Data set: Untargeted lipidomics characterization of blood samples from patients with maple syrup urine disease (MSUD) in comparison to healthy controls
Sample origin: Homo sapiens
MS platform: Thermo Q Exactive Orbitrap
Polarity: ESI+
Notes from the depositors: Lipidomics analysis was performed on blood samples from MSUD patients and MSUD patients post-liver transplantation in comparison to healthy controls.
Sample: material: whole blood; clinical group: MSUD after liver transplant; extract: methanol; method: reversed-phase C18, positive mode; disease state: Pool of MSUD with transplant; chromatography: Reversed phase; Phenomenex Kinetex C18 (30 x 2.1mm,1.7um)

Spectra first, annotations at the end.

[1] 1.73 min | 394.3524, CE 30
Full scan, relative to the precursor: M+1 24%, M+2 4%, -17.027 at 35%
s (over 30%): 57.0709 [C4H9+] 71.0864 [C5H11+] 89.0604 133.0858 195.1229 [C8H19O5+]
m (10 to 30%): 55.9846 69.9798 111.0045 154.8435 211.9400 244.0544
[2] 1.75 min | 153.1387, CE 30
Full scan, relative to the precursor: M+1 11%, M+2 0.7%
s (over 30%): 153.1387 [C9H17N2+ precursor]
w (up to 10%): 60.9028 78.0714 83.0611 [C4H7N2+] 93.0704 [C7H9+] 111.0808 111.8819 124.0997
[3] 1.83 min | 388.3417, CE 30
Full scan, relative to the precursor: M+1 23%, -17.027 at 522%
s (over 30%): 71.0865 [C5H11+] 111.0445 [C6H7O2+] 129.0549 [C6H9O3+] 147.0650 [C6H11O4+]
m (10 to 30%): 57.0707 [C4H9+] 65.0883 68.9975 [C3HO2+] 101.0604 [C5H9O2+] 339.8163
[4] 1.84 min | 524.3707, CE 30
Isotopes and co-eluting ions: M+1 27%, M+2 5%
s (over 30%): 104.1074 [C5H14NO+] 184.0734 [C5H15NO4P+]
m (10 to 30%): 86.0971 [C5H12N+] 506.3592 524.3705 [C26H55NO7P+ precursor]
w (up to 10%): 52.9813 56.9545 57.0320 71.0502 [C4H7O+] 73.9548 383.3154
[5] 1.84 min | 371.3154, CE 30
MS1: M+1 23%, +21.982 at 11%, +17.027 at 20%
s (over 30%): 101.0603 [C5H9O2+] 111.0445 [C6H7O2+] 129.0548 [C6H9O3+] 147.0652 [C6H11O4+]
m (10 to 30%): 57.0709 [C4H9+] 71.0865 [C5H11+]
w (up to 10%): 55.0552 [C4H7+] 59.0614 83.0498 [C5H7O+] 236.9246 268.2627 364.8291
[6] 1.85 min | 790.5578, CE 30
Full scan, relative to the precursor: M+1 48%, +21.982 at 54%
s (over 30%): 184.0735 [C5H15NO4P+]
w (up to 10%): 60.0818 69.0705 86.0970 [C5H12N+] 87.9983 99.1311 166.9361 195.8340 252.7507
[7] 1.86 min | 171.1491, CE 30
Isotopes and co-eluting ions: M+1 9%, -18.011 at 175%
s (over 30%): 89.0717 [C3H9N2O+] 171.1493 [C9H19N2O+ precursor]
m (10 to 30%): 72.0453 [C3H6NO+]
w (up to 10%): 55.0552 [C4H7+] 80.9692 83.0862 [C6H11+] 111.0810 [C7H11O+] 130.1587 156.1103
[8] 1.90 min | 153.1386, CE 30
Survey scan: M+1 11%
s (over 30%): 153.1387 [C9H17N2+ precursor]
w (up to 10%): 83.0612 [C4H7N2+] 84.8894 97.0766 [C5H9N2+] 110.0846 123.0922 [C7H11N2+] 124.0998
[9] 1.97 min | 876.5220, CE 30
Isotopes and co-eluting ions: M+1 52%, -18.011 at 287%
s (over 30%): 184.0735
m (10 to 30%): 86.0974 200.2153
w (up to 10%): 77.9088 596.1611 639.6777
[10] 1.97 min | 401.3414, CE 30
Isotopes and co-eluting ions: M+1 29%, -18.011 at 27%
s (over 30%): 401.3436 [C27H45O2+ precursor]
m (10 to 30%): 69.0710 [C5H9+] 81.0705 [C6H9+] 95.0864 [C7H11+] 109.1018 [C8H13+] 115.0755 [C6H11O2+] 247.2414 365.3230 [C27H41+]
w (up to 10%): 58.0294 59.0613 135.1174 [C10H15+] 139.9334
[11] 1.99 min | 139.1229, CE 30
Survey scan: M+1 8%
s (over 30%): 139.1231 [C8H15N2+ precursor]
w (up to 10%): 83.0613 [C4H7N2+] 109.0769 [C6H9N2+] 110.0843 121.1018 124.0997
[12] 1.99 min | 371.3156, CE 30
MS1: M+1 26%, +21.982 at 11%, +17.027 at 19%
s (over 30%): 101.0603 [C5H9O2+] 111.0446 [C6H7O2+] 129.0550 [C6H9O3+] 147.0654 [C6H11O4+]
m (10 to 30%): 57.0709 [C4H9+] 71.0864 [C5H11+]
w (up to 10%): 55.0552 [C4H7+] 83.0499 [C5H7O+] 91.0580 124.1646 268.2657

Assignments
1 (394.3524): C21H48NO5+; most likely C21H44O5 as [M+NH4]+. No structure assigned. Likely class: Organooxygen compounds.
Ranked candidates for C21H44O5 [M+NH4]+: 2-[2-[2-(2-tridecoxyethoxy)ethoxy]ethoxy]ethanol, CCCCCCCCCCCCCOCCOCCOCCOCCO 0.48; other 0.52
2 (153.1387): Composition C9H17N2+; not identified further.
3 (388.3417): Best structure, with high confidence: Di(2-ethylhexyl) adipate, CCCCC(CC)COC(=O)CCCCC(=O)OCC(CC)CCCC (C22H42O4, [M+NH4]+). Likely class: Fatty Acyls.
Ranked candidates for C22H42O4 [M+NH4]+: Di(2-ethylhexyl) adipate, CCCCC(CC)COC(=O)CCCCC(=O)OCC(CC)CCCC 0.91; other 0.09
4 (524.3707): LPC 18:0, C26H54NO7P, [M+H]+; lysophosphatidylcholine by its class-specific fragments. Branching and the place of the chain on the backbone are not determined.
5 (371.3154): Putatively Di(2-ethylhexyl) adipate (C22H42O4, [M+H]+): C(CCCC(=O)OCC(CC)CCCC)C(=O)OCC(CC)CCCC. Class: Lipids and lipid-like molecules / Fatty Acyls.
6 (790.5578): C42H81NO10P+; most likely C42H80NO10P as [M+H]+. No structure assigned. Likely class: Glycerophospholipids.
7 (171.1491): C9H19N2O+; most likely C9H18N2O as [M+H]+. No structure assigned.
Ranked candidates for C9H18N2O [M+H]+: 3-Cyclohexyl-1,1-dimethylurea, CN(C)C(=O)NC1CCCCC1 0.28; other 0.72
8 (153.1386): Composition C9H17N2+; not identified further. Likely class: Azoles.
9 (876.5220): Unknown.
10 (401.3414): Composition C27H45O2+; not identified further.
Ranked candidates for C27H44O2 [M+H]+: 7-Oxocholesterol, CC(C)CCCC(C)C1CCC2C3C(=O)C=C4CC(O)CCC4(C)C3CCC12C 0.25; Gefarnate, CC(C)=CCCC(C)=CCCC(C)=CCCC(=O)OCC=C(C)CCC=C(C)C 0.09; CC(C)CCCC(C)C1CCC2C3CCC4CC(=O)C(=O)CC4(C)C3CCC12C 0.08; CC1CCC2(CC3C(CC4C5CCC6CC(C)CCC6(C)C5CCC34C)O2)OC1 0.08; other 0.50
11 (139.1229): C8H15N2+; most likely C8H14N2 as [M+H]+. No structure assigned.
12 (371.3156): Neutral formula C22H42O4 ([M+H]+); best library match Di(2-ethylhexyl) adipate, SMILES C(CCC)C(CC)COC(=O)CCCCC(=O)OCC(CC)CCCC. (Lipids and lipid-like molecules > Fatty Acyls)
